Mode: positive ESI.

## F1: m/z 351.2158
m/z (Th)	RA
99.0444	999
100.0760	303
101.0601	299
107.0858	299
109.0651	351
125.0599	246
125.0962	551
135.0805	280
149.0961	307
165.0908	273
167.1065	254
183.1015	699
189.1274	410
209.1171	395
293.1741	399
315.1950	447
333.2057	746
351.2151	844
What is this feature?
Composition C20H31O5+; not identified further. Confidence 1.00. Retention time: 5.3 min.
Fragment ions: 99.0444 C5H7O2+ | 101.0601 C5H9O2+ | 107.0858 C8H11+ | 109.0651 C7H9O+ | 125.0599 C7H9O2+ | 125.0962 C8H13O+ | 135.0805 C9H11O+ | 149.0961 C10H13O+ | 165.0908 C10H13O2+ (loss of C10H18O3) | 167.1065 C10H15O2+ (loss of C10H16O3) | 183.1015 C10H15O3+ (loss of C10H16O2) | 189.1274 C13H17O+ (loss of C7H14O4) | 209.1171 C12H17O3+ (loss of C8H14O2) | 293.1741 C17H25O4+ (loss of C3H6O) | 315.1950 C20H27O3+ (loss of 2 H2O) | 333.2057 C20H29O4+ (loss of H2O) | 351.2151 precursor

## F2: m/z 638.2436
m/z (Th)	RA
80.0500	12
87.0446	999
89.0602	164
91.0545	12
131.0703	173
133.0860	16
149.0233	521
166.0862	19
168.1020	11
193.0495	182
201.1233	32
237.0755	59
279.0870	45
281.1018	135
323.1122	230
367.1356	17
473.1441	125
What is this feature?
Likely formula C30H36O14 ([M+NH4]+, ion C30H40NO14+). Confidence 0.90. Retention time: 6.0 min.
Fragment ions: 87.0446 C4H7O2+ | 89.0602 C4H9O2+ | 131.0703 C6H11O3+ | 149.0233 C8H5O3+ | 193.0495 C10H9O4+ | 237.0755 C12H13O5+ | 279.0870 C14H15O6+ | 281.1018 C14H17O6+ | 323.1122 C16H19O7+ | 473.1441 C24H25O10+ (loss of C6H15NO4)
Ranked candidates for C30H36O14 [M+NH4]+: CC(=O)OCCOCCOC(=O)c1ccccc1C(=O)OCCOCCOC(=O)c1ccccc1C(=O)OCCOCCO (in silico) 15% | not listed 85%

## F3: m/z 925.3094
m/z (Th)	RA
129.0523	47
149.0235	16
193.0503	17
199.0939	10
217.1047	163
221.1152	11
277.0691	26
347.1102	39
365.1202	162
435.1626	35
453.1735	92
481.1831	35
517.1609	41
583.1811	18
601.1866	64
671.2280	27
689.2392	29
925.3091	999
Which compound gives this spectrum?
Likely formula C44H54O20 ([M+Na]+, ion C44H54NaO20+). Likely class: Benzene and substituted derivatives. Confidence 0.95. Retention time: 6.0 min.
Fragment ions: 129.0523 C4H10NaO3+ | 149.0235 C8H5O3+ | 193.0503 C10H9O4+ | 199.0939 C8H16NaO4+ | 217.1047 C8H18NaO5+ | 925.3091 precursor
Ranked candidates for C44H54O20 [M+Na]+: O=C(OCCOCCO)c1ccccc1C(=O)OCCOCCOC(=O)c1ccccc1C(=O)OCCOCCOC(=O)c1ccccc1C(=O)OCCOCCOCCOCCO (in silico) 22% | not listed 78%

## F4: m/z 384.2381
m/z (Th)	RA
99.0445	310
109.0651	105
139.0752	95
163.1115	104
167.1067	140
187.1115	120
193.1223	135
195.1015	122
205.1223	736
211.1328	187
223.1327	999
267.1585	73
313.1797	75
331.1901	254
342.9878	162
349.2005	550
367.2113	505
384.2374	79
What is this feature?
Likely formula C20H30O6 ([M+NH4]+, ion C20H34NO6+). Confidence 0.95. Retention time: 5.8 min.
Fragment ions: 99.0445 C5H7O2+ | 109.0651 C7H9O+ | 139.0752 C8H11O2+ | 163.1115 C11H15O+ | 167.1067 C10H15O2+ | 187.1115 C13H15O+ (loss of C7H19NO5) | 193.1223 C12H17O2+ (loss of C8H17NO4) | 195.1015 C11H15O3+ (loss of C9H19NO3) | 205.1223 C13H17O2+ (loss of C7H17NO4) | 211.1328 C12H19O3+ (loss of C8H15NO3) | 223.1327 C13H19O3+ (loss of C7H15NO3) | 267.1585 C15H23O4+ (loss of C5H11NO2) | 313.1797 C20H25O3+ (loss of H9NO3) | 331.1901 C20H27O4+ (loss of 2 H2O + NH3) | 349.2005 C20H29O5+ (loss of H2O + NH3) | 367.2113 C20H31O6+ (loss of NH3) | 384.2374 precursor

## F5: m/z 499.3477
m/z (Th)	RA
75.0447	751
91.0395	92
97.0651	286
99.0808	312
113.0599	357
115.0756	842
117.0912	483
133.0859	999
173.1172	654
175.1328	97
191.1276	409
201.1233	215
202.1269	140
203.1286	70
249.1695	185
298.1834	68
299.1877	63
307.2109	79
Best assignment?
Likely formula C24H50O10 ([M+H]+, ion C24H51O10+). Confidence 0.91. Retention time: 4.7 min.
Fragment ions: 75.0447 C3H7O2+ | 91.0395 C3H7O3+ | 97.0651 C6H9O+ | 99.0808 C6H11O+ | 113.0599 C6H9O2+ | 115.0756 C6H11O2+ | 117.0912 C6H13O2+ | 133.0859 C6H13O3+ | 173.1172 C9H17O3+ | 175.1328 C9H19O3+ | 191.1276 C9H19O4+ | 249.1695 C12H25O5+ | 307.2109 C15H31O6+ (loss of C9H20O4)

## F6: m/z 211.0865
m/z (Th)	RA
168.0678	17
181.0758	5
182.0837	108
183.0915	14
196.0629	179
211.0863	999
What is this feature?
Likely formula C13H10N2O ([M+H]+, ion C13H11N2O+). Confidence 0.99. Retention time: 5.1 min.
Fragment ions: 183.0915 C12H11N2+ (loss of CO) | 211.0863 precursor
Ranked candidates for C13H10N2O [M+H]+: 1-Methoxyphenazine, COc1cccc2nc3ccccc3nc12 46% | Pyocyanin, C[n+]1c2ccccc2nc2c([O-])cccc21 8% | not listed 46%

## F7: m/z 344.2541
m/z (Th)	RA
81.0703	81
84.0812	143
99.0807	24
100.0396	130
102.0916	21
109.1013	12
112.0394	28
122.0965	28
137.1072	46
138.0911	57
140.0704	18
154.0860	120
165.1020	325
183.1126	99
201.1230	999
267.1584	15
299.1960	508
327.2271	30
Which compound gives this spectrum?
Best ion formula, uncertain: C17H34N3O4+. Confidence 0.51. Retention time: 5.0 min.
Fragment ions: 81.0703 C6H9+ | 84.0812 C5H10N+ | 100.0396 C4H6NO2+ | 137.1072 C8H13N2+ | 138.0911 C8H12NO+ | 154.0860 C8H12NO2+ (loss of C9H22N2O2) | 165.1020 C9H13N2O+ (loss of C8H21NO3) | 183.1126 C9H15N2O2+ (loss of C8H19NO2) | 201.1230 C9H17N2O3+ (loss of C8H17NO) | 299.1960 C15H27N2O4+ (loss of C2H7N)

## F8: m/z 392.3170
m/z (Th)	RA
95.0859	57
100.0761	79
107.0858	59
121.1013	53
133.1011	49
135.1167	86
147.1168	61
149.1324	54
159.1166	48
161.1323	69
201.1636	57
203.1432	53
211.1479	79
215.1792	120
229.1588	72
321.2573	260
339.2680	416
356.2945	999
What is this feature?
Level 4: C24H42NO3+. Retention time: 6.2 min.
Fragment ions: 95.0859 C7H11+ | 100.0761 C5H10NO+ | 107.0858 C8H11+ | 121.1013 C9H13+ | 133.1011 C10H13+ | 135.1167 C10H15+ | 147.1168 C11H15+ | 149.1324 C11H17+ | 159.1166 C12H15+ | 161.1323 C12H17+ | 201.1636 C15H21+ (loss of C9H21NO3) | 203.1432 C14H19O+ (loss of C10H23NO2) | 211.1479 C16H19+ (loss of C8H23NO3) | 215.1792 C16H23+ (loss of C8H19NO3) | 321.2573 C24H33+ (loss of H9NO3) | 339.2680 C24H35O+ (loss of 2 H2O + NH3) | 356.2945 C24H38NO+ (loss of 2 H2O)

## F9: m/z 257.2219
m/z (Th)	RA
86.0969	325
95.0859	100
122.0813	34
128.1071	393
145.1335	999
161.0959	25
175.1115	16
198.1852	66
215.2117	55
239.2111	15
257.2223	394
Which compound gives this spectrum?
Likely formula C14H28N2O2 ([M+H]+, ion C14H29N2O2+). Confidence 1.00. Retention time: 4.7 min.
Fragment ions: 86.0969 C5H12N+ (loss of C9H17NO2) | 95.0859 C7H11+ (loss of C7H18N2O2) | 128.1071 C7H14NO+ (loss of C7H15NO) | 145.1335 C7H17N2O+ (loss of C7H12O) | 198.1852 C12H24NO+ (loss of C2H5NO) | 215.2117 C12H27N2O+ (loss of C2H2O) | 257.2223 precursor

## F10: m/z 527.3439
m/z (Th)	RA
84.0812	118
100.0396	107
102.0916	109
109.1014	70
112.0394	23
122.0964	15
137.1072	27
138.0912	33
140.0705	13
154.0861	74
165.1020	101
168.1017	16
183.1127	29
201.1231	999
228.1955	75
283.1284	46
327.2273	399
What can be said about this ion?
Likely formula C26H46N4O7 ([M+H]+, ion C26H47N4O7+). Confidence 0.91. Retention time: 5.6 min.
Fragment ions: 84.0812 C5H10N+ | 100.0396 C4H6NO2+ | 102.0916 C5H12NO+ | 109.1014 C8H13+ | 154.0861 C8H12NO2+ | 165.1020 C9H13N2O+ | 201.1231 C9H17N2O3+ | 228.1955 C13H26NO2+

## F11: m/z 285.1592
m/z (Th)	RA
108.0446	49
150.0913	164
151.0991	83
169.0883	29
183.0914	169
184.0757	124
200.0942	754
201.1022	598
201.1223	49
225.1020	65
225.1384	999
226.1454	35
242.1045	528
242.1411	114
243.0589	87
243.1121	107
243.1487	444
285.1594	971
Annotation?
Likely formula C17H20N2O2 ([M+H]+, ion C17H21N2O2+). Confidence 0.98. Retention time: 6.0 min.
Fragment ions: 108.0446 C6H6NO+ (loss of C11H15NO) | 150.0913 C9H12NO+ (loss of C8H9NO) | 183.0914 C12H11N2+ (loss of C5H10O2) | 184.0757 C12H10NO+ (loss of C5H11NO) | 201.1022 C12H13N2O+ (loss of C5H8O) | 225.1020 C14H13N2O+ (loss of C3H8O) | 225.1384 C15H17N2+ (loss of C2H4O2) | 243.1121 C14H15N2O2+ (loss of C3H6) | 243.1487 C15H19N2O+ (loss of C2H2O) | 285.1594 precursor

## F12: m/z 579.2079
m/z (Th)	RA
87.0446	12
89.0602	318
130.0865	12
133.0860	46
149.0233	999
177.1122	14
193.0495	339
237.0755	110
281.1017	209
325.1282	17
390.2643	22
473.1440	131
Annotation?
Likely formula C28H34O13 ([M+H]+, ion C28H35O13+). Confidence 0.97. Retention time: 5.3 min.
Fragment ions: 89.0602 C4H9O2+ | 133.0860 C6H13O3+ | 149.0233 C8H5O3+ | 193.0495 C10H9O4+ | 237.0755 C12H13O5+ | 281.1017 C14H17O6+ | 473.1440 C24H25O10+ (loss of C4H10O3)
Ranked candidates for C28H34O13 [M+H]+: O=C(OCCOCCO)c1ccccc1C(=O)OCCOCCOC(=O)c1ccccc1C(=O)OCCOCCO 25% | not listed 75%

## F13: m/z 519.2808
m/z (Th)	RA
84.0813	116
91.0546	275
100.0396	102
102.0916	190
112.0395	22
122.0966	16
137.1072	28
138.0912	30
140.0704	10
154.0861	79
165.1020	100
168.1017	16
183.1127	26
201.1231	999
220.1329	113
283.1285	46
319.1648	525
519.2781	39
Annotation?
Likely formula C26H38N4O7 ([M+H]+, ion C26H39N4O7+). Confidence 0.96. Retention time: 4.7 min.
Fragment ions: 84.0813 C5H10N+ | 91.0546 C7H7+ | 100.0396 C4H6NO2+ | 102.0916 C5H12NO+ | 154.0861 C8H12NO2+ | 165.1020 C9H13N2O+ | 201.1231 C9H17N2O3+ | 220.1329 C13H18NO2+ | 519.2781 precursor
Ranked candidates: O=C(CCC(=O)N(O)CCCCCN1C(=O)CCC1=O)NCCCCCN(O)C(=O)Cc1ccccc1 as [M+H]+ 43% | O=C(O)CCC(=O)NCCCCCN(O)C(=O)CCC(=O)NCCCCCN(O)C(=O)Cc1ccccc1 as [M+H-H2O]+ 8% | not listed 49%

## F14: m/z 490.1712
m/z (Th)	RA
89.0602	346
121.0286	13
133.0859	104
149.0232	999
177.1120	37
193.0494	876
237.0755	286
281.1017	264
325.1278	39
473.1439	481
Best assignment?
Likely formula C24H24O10 ([M+NH4]+, ion C24H28NO10+). Likely class: Carboxylic acids and derivatives. Confidence 0.97. Retention time: 6.2 min.
Fragment ions: 89.0602 C4H9O2+ | 133.0859 C6H13O3+ | 149.0232 C8H5O3+ | 193.0494 C10H9O4+ | 237.0755 C12H13O5+ | 281.1017 C14H17O6+ | 473.1439 C24H25O10+ (loss of NH3)
Ranked candidates for C24H24O10 [M+NH4]+: O=C1OCCOCCOC(=O)c2ccccc2C(=O)OCCOCCOC(=O)c2ccccc21 30% | O=C1OCCOCCOC(=O)c2ccc(cc2)C(=O)OCCOCCOC(=O)c2ccc1cc2 24% | not listed 46%

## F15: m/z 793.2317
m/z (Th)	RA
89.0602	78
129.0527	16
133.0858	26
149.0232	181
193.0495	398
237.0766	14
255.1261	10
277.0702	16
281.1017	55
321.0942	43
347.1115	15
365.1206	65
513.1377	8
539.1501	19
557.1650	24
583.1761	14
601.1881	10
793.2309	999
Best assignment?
Likely formula C38H42O17 ([M+Na]+, ion C38H42NaO17+). Confidence 0.91. Retention time: 6.0 min.
Fragment ions: 89.0602 C4H9O2+ | 129.0527 C4H10NaO3+ | 133.0858 C6H13O3+ | 149.0232 C8H5O3+ | 793.2309 precursor

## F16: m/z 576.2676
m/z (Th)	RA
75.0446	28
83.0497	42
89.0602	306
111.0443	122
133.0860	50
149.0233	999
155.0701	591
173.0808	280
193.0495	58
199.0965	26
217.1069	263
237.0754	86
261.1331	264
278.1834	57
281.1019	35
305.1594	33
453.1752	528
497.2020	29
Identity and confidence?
Likely formula C26H38O13 ([M+NH4]+, ion C26H42NO13+). Confidence 0.96. Retention time: 4.9 min.
Fragment ions: 83.0497 C5H7O+ | 89.0602 C4H9O2+ | 111.0443 C6H7O2+ | 133.0860 C6H13O3+ | 149.0233 C8H5O3+ | 155.0701 C8H11O3+ | 173.0808 C8H13O4+ | 193.0495 C10H9O4+ | 217.1069 C10H17O5+ | 237.0754 C12H13O5+ | 261.1331 C12H21O6+

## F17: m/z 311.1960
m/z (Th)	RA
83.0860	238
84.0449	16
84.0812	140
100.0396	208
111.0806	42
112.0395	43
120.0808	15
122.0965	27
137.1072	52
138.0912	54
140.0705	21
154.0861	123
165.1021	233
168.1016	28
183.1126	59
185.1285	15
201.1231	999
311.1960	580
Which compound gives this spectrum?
Composition C16H27N2O4+; not identified further. Confidence 0.95. Retention time: 5.1 min.
Fragment ions: 83.0860 C6H11+ | 84.0812 C5H10N+ | 100.0396 C4H6NO2+ | 111.0806 C7H11O+ | 112.0395 C5H6NO2+ (loss of C11H21NO2) | 137.1072 C8H13N2+ (loss of C8H14O4) | 138.0912 C8H12NO+ (loss of C8H15NO3) | 154.0861 C8H12NO2+ (loss of C8H15NO2) | 165.1021 C9H13N2O+ (loss of C7H14O3) | 183.1126 C9H15N2O2+ (loss of C7H12O2) | 201.1231 C9H17N2O3+ (loss of C7H10O) | 311.1960 precursor

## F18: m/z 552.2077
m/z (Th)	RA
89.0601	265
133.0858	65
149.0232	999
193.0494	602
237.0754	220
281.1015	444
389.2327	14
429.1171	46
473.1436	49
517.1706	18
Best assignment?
Likely formula C26H30O12 ([M+NH4]+, ion C26H34NO12+). Confidence 0.99. Retention time: 5.1 min.
Fragment ions: 89.0601 C4H9O2+ | 133.0858 C6H13O3+ | 149.0232 C8H5O3+ | 193.0494 C10H9O4+ | 237.0754 C12H13O5+ | 281.1015 C14H17O6+ | 473.1436 C24H25O10+ (loss of C2H9NO2)

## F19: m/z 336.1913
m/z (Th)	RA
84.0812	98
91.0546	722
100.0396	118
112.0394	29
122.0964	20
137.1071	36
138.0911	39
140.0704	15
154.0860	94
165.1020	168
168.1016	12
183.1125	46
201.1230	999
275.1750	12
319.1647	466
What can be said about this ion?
Likely formula C17H25N3O4 ([M+H]+, ion C17H26N3O4+). Confidence 0.95. Retention time: 4.7 min.
Fragment ions: 84.0812 C5H10N+ | 91.0546 C7H7+ | 100.0396 C4H6NO2+ | 154.0860 C8H12NO2+ (loss of C9H14N2O2) | 165.1020 C9H13N2O+ (loss of C8H13NO3) | 183.1125 C9H15N2O2+ (loss of C8H11NO2) | 201.1230 C9H17N2O3+ (loss of C8H9NO) | 319.1647 C17H23N2O4+ (loss of NH3)

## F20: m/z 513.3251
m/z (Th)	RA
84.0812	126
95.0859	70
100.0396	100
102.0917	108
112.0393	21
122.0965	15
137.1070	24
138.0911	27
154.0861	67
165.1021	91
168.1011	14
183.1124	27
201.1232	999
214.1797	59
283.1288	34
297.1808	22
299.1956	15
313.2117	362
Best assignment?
Likely formula C25H44N4O7 ([M+H]+, ion C25H45N4O7+). Confidence 0.95. Retention time: 5.4 min.
Fragment ions: 84.0812 C5H10N+ | 95.0859 C7H11+ | 100.0396 C4H6NO2+ | 102.0917 C5H12NO+ | 154.0861 C8H12NO2+ | 165.1021 C9H13N2O+ | 201.1232 C9H17N2O3+ | 214.1797 C12H24NO2+

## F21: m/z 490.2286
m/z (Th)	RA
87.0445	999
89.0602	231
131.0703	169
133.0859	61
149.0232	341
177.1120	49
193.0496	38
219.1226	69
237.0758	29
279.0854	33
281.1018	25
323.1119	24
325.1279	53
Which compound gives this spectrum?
Likely formula C22H32O11 ([M+NH4]+, ion C22H36NO11+). Confidence 0.97. Retention time: 4.8 min.
Fragment ions: 87.0445 C4H7O2+ | 89.0602 C4H9O2+ | 131.0703 C6H11O3+ | 133.0859 C6H13O3+ | 149.0232 C8H5O3+ | 177.1120 C8H17O4+ | 219.1226 C10H19O5+ | 325.1279 C16H21O7+ (loss of C6H15NO4)

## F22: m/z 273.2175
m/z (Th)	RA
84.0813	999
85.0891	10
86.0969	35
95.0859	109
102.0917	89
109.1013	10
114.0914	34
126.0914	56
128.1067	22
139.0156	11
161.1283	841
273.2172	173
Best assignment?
Likely formula C14H28N2O3 ([M+H]+, ion C14H29N2O3+). Confidence 0.94. Retention time: 5.0 min.
Fragment ions: 84.0813 C5H10N+ (loss of C9H19NO3) | 95.0859 C7H11+ (loss of C7H18N2O3) | 102.0917 C5H12NO+ (loss of C9H17NO2) | 126.0914 C7H12NO+ (loss of C7H17NO2) | 161.1283 C7H17N2O2+ (loss of C7H12O) | 273.2172 precursor

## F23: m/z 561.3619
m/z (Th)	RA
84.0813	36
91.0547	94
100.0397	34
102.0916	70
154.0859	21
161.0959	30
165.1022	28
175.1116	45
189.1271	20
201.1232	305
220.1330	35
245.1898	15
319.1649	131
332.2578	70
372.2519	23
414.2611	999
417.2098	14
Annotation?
deferoxamine, CC(=O)N(O)CCCCCNC(=O)CCC(=O)N(O)CCCCCNC(=O)CCC(=O)N(O)CCCCCN or a close isomer (C25H48N6O8, [M+H]+). Confidence 0.97. Retention time: 5.1 min.
Fragment ions: 91.0547 C7H7+ | 102.0916 C5H12NO+ | 175.1116 C12H15O+ | 201.1232 C9H17N2O3+ | 319.1649 C12H23N4O6+

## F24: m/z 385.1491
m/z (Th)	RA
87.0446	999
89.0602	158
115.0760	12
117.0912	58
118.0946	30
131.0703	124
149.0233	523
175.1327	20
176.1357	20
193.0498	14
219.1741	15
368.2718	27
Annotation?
Likely formula C18H24O9 ([M+H]+, ion C18H25O9+). Confidence 0.97. Retention time: 4.7 min.
Fragment ions: 87.0446 C4H7O2+ | 89.0602 C4H9O2+ | 117.0912 C6H13O2+ | 131.0703 C6H11O3+ | 149.0233 C8H5O3+
Ranked candidates for C18H24O9 [M+H]+: CC(=O)OCCOCCOCCOCCOC(=O)c1ccccc1C(=O)O (in silico) 8% | CC(=O)OCCOCCOC(=O)c1ccccc1C(=O)OCCOCCO (in silico) 8% | not listed 84%

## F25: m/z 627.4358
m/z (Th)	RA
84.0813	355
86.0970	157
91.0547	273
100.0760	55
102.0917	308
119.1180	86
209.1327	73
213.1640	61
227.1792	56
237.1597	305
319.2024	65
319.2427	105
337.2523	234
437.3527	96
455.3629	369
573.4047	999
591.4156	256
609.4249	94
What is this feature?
Composition C37H59N2O6+; not identified further. Likely class: Steroids and steroid derivatives. Confidence 0.97. Retention time: 6.2 min.
Fragment ions: 84.0813 C5H10N+ | 86.0970 C5H12N+ | 91.0547 C7H7+ | 100.0760 C5H10NO+ | 102.0917 C5H12NO+ | 119.1180 C5H15N2O+ | 209.1327 C16H17+ | 213.1640 C16H21+ | 227.1792 C17H23+ | 237.1597 C13H21N2O2+ | 319.2024 C18H27N2O3+ | 319.2427 C24H31+ | 437.3527 C29H45N2O+ (loss of C8H14O5) | 573.4047 C37H53N2O3+ (loss of 3 H2O) | 591.4156 C37H55N2O4+ (loss of 2 H2O) | 609.4249 C37H57N2O5+ (loss of H2O)

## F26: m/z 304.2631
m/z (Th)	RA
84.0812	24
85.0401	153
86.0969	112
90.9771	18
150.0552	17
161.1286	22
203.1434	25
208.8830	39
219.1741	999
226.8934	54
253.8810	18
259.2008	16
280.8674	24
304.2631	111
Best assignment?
Likely formula C20H33NO ([M+H]+, ion C20H34NO+). Confidence 0.95. Retention time: 5.0 min.
Fragment ions: 86.0969 C5H12N+ | 219.1741 C15H23O+ (loss of C5H11N) | 304.2631 precursor
Ranked candidates for C20H33NO [M+H]+: 2,6-ditert-butyl-4-(piperidin-1-ylmethyl)phenol, CC(C)(C)c1cc(CN2CCCCC2)cc(C(C)(C)C)c1O 39% | 2,6-ditert-butyl-4-[(cyclopentylamino)methyl]phenol, CC(C)(C)c1cc(CNC2CCCC2)cc(C(C)(C)C)c1O 4% | not listed 57%

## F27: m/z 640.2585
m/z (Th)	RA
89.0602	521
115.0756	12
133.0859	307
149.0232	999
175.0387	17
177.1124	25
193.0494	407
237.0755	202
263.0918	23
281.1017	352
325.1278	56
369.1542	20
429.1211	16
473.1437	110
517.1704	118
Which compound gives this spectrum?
Likely formula C30H38O14 ([M+NH4]+, ion C30H42NO14+). Likely class: Benzene and substituted derivatives. Confidence 0.91. Retention time: 5.3 min.
Fragment ions: 89.0602 C4H9O2+ | 133.0859 C6H13O3+ | 149.0232 C8H5O3+ | 193.0494 C10H9O4+ | 237.0755 C12H13O5+ | 281.1017 C14H17O6+ | 325.1278 C16H21O7+

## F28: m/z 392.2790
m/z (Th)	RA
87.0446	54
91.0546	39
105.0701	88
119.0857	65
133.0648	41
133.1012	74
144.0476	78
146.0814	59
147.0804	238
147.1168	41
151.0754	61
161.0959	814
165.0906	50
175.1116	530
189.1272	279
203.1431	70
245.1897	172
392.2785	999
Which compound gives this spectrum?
Composition C23H38NO4+; not identified further. This ion alone may not settle the call. Confidence 0.90. Retention time: 5.1 min.
Fragment ions: 87.0446 C4H7O2+ | 91.0546 C7H7+ | 105.0701 C8H9+ | 119.0857 C9H11+ | 133.0648 C9H9O+ | 133.1012 C10H13+ | 146.0814 C6H12NO3+ | 147.0804 C10H11O+ | 147.1168 C11H15+ | 151.0754 C9H11O2+ | 161.0959 C11H13O+ | 165.0906 C10H13O2+ | 175.1116 C12H15O+ | 189.1272 C13H17O+ | 203.1431 C14H19O+ (loss of C9H19NO3) | 245.1897 C17H25O+ (loss of C6H13NO3) | 392.2785 precursor

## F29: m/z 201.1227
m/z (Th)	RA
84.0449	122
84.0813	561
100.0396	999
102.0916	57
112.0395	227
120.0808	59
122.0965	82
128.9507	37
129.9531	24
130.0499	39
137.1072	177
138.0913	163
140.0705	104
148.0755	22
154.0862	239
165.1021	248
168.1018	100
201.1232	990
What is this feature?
Composition C9H17N2O3+; not identified further. Confidence 0.99. Retention time: 4.9 min.
Fragment ions: 84.0449 C4H6NO+ (loss of C5H11NO2) | 84.0813 C5H10N+ (loss of C4H7NO3) | 100.0396 C4H6NO2+ (loss of C5H11NO) | 102.0916 C5H12NO+ (loss of C4H5NO2) | 112.0395 C5H6NO2+ (loss of C4H11NO) | 120.0808 C8H10N+ (loss of CH7NO3) | 122.0965 C8H12N+ (loss of CH5NO3) | 137.1072 C8H13N2+ (loss of CH2O2 + H2O) | 138.0913 C8H12NO+ (loss of CH5NO2) | 140.0705 C7H10NO2+ (loss of C2H7NO) | 154.0862 C8H12NO2+ (loss of CH5NO) | 165.1021 C9H13N2O+ (loss of 2 H2O) | 201.1232 precursor
Ranked candidates for C9H16N2O3 [M+H]+: 1-[5-(hydroxyamino)pentyl]pyrrolidine-2,5-dione, O=C1CCC(=O)N1CCCCCNO 40% | not listed 60%

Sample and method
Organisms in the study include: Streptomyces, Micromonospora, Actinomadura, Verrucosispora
Mass spectrometer: Q Exactive
This injection: material: bacterial culture crude extract; extract: ethyl acetate; strain: PTE-009; time: 7 days; method: Q Exactive, C18, positive mode; medium: medium A1
Study: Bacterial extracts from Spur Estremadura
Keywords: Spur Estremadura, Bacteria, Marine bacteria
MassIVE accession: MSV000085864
